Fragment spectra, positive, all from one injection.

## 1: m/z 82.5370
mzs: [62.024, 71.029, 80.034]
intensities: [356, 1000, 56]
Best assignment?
Not annotated. Elutes at 0.4 min.

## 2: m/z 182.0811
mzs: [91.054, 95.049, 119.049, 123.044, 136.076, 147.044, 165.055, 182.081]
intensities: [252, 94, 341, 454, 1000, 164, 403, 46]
assignment: ["C7H7+ (loss of C2H5NO3)", "C6H7O+ (loss of C3H5NO2)", "C8H7O+ (loss of CH5NO2)", "C7H7O2+ (loss of C2H5NO)", "C8H10NO+ (loss of CH2O2)", "C9H7O2+ (loss of H2O + NH3)", "C9H9O3+ (loss of NH3)", "precursor"]
What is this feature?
Level 2: Tyrosine | C9H11NO3 | [M+H]+ | NC(Cc1ccc(O)cc1)C(=O)O. Elutes at 0.4 min.

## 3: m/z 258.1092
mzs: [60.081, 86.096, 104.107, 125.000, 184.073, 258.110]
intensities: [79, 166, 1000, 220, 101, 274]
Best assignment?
Unassigned. Elutes at 0.2 min.

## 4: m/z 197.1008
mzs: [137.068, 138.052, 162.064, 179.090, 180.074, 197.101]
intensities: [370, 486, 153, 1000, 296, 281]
assignment: ["C5H10N2NaO+ (loss of CH4N2O)", "C5H9NNaO2+ (loss of CH5N3)", null, "C6H12N4NaO+ (loss of H2O)", "C6H11N3NaO2+ (loss of NH3)", "precursor"]
Identity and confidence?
C6H14N4O2, seen as [M+Na]+. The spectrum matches Arginine, N=C(N)NCCCC(N)C(=O)O (MSI level 2). Elutes at 0.3 min.

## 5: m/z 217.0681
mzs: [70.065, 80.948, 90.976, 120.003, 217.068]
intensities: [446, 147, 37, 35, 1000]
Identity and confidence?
Unknown. Elutes at 0.3 min.

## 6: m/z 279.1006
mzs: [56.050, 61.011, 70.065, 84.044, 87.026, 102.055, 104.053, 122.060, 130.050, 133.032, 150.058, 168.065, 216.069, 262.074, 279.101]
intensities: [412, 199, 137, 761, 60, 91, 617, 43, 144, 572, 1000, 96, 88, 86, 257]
assignment: ["C3H6N+", "C2H5S+", null, "C4H6NO+", "C4H7S+", "C4H8NO2+ (*CCC(N)C(=O)O)", "C4H10NS+", "C7H8NO+", "C5H8NO3+ (*C(=O)CCC(N)C(=O)O)", "C5H9O2S+ (*C(CCSC)C(=O)O)", "C5H12NO2S+ (*NC(CCSC)C(=O)O)", "C8H10NO3+", "C9H14NO3S+ (loss of CH5NO2)", "C10H16NO5S+ (loss of NH3)", "precursor"]
Best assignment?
Level 2: gamma-Glutamylmethionine | C10H18N2O5S | [M+H]+ | NC(CCC(=O)NC(CCSC)C(=O)O)C(=O)O Isomers are not excluded. Elutes at 0.6 min.

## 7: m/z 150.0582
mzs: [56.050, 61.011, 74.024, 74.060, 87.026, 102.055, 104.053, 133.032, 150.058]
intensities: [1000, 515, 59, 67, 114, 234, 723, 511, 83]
assignment: ["C3H6N+ (loss of C2H6O2S)", "C2H5S+ (loss of C3H7NO2)", "C2H4NO2+ (loss of C3H8S)", "C3H8NO+ (loss of C2H4OS)", "C4H7S+ (loss of CH5NO2)", "C4H8NO2+ (loss of CH4S)", "C4H10NS+ (loss of CH2O2)", "C5H9O2S+ (loss of NH3)", "precursor"]
Annotation?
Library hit: Methionine; C5H11NO2S; [M+H]+; C(CC(N)C(=O)O)SC. Elutes at 0.4 min.

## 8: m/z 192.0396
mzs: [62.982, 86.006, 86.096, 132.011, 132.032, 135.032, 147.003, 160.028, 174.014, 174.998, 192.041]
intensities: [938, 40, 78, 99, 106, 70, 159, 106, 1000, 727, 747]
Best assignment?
No confident match or formula. Elutes at 0.3 min.

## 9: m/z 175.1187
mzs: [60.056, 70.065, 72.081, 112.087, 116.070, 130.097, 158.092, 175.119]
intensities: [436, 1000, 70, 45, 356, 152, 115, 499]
assignment: [null, "C4H8N+", "C4H10N+", "C5H10N3+ (loss of CH5NO2)", "C5H10NO2+ (*CCCC(N)C(=O)O)", "C5H12N3O+ (loss of CH3NO)", "C6H12N3O2+ (loss of NH3)", "precursor"]
What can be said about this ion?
Neutral formula C6H14N4O2 ([M+H]+); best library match Arginine, SMILES N=C(N)NCCCC(N)C(=O)O. Elutes at 0.6 min.

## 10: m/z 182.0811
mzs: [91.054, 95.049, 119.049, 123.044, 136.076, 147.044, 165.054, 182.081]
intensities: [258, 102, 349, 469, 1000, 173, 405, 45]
assignment: ["C7H7+ (loss of C2H5NO3)", "C6H7O+ (loss of C3H5NO2)", "C8H7O+ (loss of CH5NO2)", "C7H7O2+ (loss of C2H5NO)", "C8H10NO+ (loss of CH2O2)", "C9H7O2+ (loss of H2O + NH3)", "C9H9O3+ (loss of NH3)", "precursor"]
Identity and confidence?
The ion is C9H12NO3+. (p = 1.00). Elutes at 0.3 min.

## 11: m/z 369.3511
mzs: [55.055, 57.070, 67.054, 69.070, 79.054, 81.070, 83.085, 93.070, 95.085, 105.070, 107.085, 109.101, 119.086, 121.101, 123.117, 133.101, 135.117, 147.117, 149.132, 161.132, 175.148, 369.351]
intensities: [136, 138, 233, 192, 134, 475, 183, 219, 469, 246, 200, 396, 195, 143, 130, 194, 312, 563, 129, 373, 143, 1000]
assignment: ["C4H7+", "C4H9+", "C5H7+", "C5H9+", "C6H7+", "C6H9+", "C6H11+", "C7H9+", "C7H11+", "C8H9+", "C8H11+", "C8H13+", "C9H11+", "C9H13+", "C9H15+", "C10H13+", "C10H15+", "C11H15+", "C11H17+", "C12H17+", "C13H19+", "precursor"]
Best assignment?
The ion is C27H45+. (p = 1.00). Elutes at 0.0 min.

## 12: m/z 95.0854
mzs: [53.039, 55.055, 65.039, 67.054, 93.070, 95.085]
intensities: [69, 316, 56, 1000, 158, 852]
assignment: ["C4H5+ (loss of C3H6)", "C4H7+ (loss of C3H4)", "C5H5+ (loss of C2H6)", "C5H7+ (loss of C2H4)", null, "precursor"]
Which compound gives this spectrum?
The ion is C7H11+. (p = 1.00). Elutes at 0.2 min.

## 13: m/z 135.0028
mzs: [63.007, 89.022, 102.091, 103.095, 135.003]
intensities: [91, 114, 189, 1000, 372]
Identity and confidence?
No confident match or formula. Elutes at 0.3 min.

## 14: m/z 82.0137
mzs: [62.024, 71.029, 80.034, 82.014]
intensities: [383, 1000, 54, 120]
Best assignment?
Not annotated. Elutes at 0.6 min.

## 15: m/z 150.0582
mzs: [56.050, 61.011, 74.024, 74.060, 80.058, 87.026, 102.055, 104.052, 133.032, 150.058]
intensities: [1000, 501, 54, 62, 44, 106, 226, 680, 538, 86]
assignment: ["C3H6N+ (loss of C2H6O2S)", "C2H5S+ (loss of C3H7NO2)", "C2H4NO2+ (loss of C3H8S)", "C3H8NO+ (loss of C2H4OS)", null, "C4H7S+ (loss of CH5NO2)", "C4H8NO2+ (loss of CH4S)", "C4H10NS+ (loss of CH2O2)", "C5H9O2S+ (loss of NH3)", "precursor"]
Best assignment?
[M+H]+, C5H11NO2S, CSCCC(N)C(=O)O, Methionine [level 2]. Elutes at 0.6 min.

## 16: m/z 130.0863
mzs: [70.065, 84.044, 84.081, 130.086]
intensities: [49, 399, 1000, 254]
assignment: ["C4H8N+ (loss of C2H4O2)", "C4H6NO+ (loss of C2H6O)", "C5H10N+ (loss of CH2O2)", "precursor"]
What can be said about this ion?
The ion is C6H12NO2+. Likely class: Carboxylic acids and derivatives. (p = 1.00). Elutes at 0.4 min.

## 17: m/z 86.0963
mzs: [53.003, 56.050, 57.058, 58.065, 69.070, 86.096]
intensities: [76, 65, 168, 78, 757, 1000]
assignment: [null, "C3H6N+ (loss of C2H6)", null, "C3H8N+ (loss of C2H4)", "C5H9+ (loss of NH3)", "precursor"]
Best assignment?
The ion is C5H12N+. Possibly formed in the source. (p = 1.00). Elutes at 0.4 min.

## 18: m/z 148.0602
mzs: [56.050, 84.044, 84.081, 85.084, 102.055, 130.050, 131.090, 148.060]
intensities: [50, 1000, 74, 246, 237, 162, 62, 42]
assignment: ["C3H6N+ (loss of C2H4O4)", "C4H6NO+ (loss of CH2O2 + H2O)", null, null, "C4H8NO2+ (loss of CH2O2)", "C5H8NO3+ (loss of H2O)", null, "precursor"]
Which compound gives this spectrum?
[M+H]+, C5H9NO4, NC(CCC(=O)O)C(=O)O, glutamic acid [level 2] Stereochemistry is not determined. Elutes at 0.4 min.

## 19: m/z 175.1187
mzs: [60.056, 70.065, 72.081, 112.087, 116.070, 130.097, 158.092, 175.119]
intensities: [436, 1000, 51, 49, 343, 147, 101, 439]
assignment: [null, "C4H8N+", "C4H10N+", "C5H10N3+ (loss of CH5NO2)", "C5H10NO2+ (*CCCC(N)C(=O)O)", "C5H12N3O+ (loss of CH3NO)", "C6H12N3O2+ (loss of NH3)", "precursor"]
Identity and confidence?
Arginine, C6H14N4O2, [M+H]+, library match (level 2). SMILES N=C(N)NCCCC(N)C(=O)O. Elutes at 0.3 min.

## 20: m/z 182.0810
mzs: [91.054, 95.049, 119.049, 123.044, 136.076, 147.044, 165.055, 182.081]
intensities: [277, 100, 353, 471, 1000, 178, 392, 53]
assignment: ["C7H7+ (loss of C2H5NO3)", "C6H7O+ (loss of C3H5NO2)", "C8H7O+ (loss of CH5NO2)", "C7H7O2+ (loss of C2H5NO)", "C8H10NO+ (loss of CH2O2)", "C9H7O2+ (loss of H2O + NH3)", "C9H9O3+ (loss of NH3)", "precursor"]
What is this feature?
The ion is C9H12NO3+. (p = 1.00). Elutes at 0.6 min.

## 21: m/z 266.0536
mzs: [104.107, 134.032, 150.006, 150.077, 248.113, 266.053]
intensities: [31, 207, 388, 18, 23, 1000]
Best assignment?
Unassigned. Elutes at 0.3 min.

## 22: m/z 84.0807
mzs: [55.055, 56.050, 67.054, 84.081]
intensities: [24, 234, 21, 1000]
assignment: ["C4H7+ (loss of CH3N)", "C3H6N+ (loss of C2H4)", "C5H7+ (loss of NH3)", "precursor"]
Best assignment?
The ion is C5H10N+. (p = 1.00). Elutes at 0.4 min.

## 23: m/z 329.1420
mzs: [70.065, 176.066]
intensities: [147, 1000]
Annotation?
Not annotated. Elutes at 0.3 min.

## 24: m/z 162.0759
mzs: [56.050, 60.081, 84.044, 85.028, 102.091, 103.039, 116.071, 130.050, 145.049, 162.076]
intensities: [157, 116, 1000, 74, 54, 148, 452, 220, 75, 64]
assignment: ["C3H6N+", null, "C4H6NO+ (loss of C2H6O3)", "C4H5O2+ (loss of C2H7NO2)", null, "C4H7O3+ (loss of C2H5NO)", "C5H10NO2+ (loss of CH2O2)", "C5H8NO3+ (loss of CH4O)", "C6H9O4+ (loss of NH3)", "precursor"]
What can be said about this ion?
Putatively Glutamic acid gamma methyl ester (C6H11NO4, [M+H]+): COC(=O)CCC(N)C(=O)O. Elutes at 0.3 min.

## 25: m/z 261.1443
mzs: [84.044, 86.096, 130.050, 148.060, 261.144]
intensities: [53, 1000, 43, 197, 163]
assignment: ["C4H6NO+", "C5H12N+", "C5H8NO3+", "C5H10NO4+", "precursor"]
Best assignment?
C11H20N2O5, seen as [M+H]+. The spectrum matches Leu-Glu, N(C(=O)C(N)CC(C)C)C(CCC(=O)O)C(=O)O (MSI level 2). Ambiguous: Isoleucylglutamate (CCC(C)C(N)C(=O)NC(CCC(=O)O)C(=O)O) fits too. Elutes at 0.5 min.

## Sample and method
Organism or sample type: Mus musculus
MS platform: Q Exactive
Time: 89 days post infection
Method: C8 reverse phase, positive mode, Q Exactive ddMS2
Material: small intestine contents
Treatment: uninfected control
Title: Mice GIMap Small-Intestine Positive
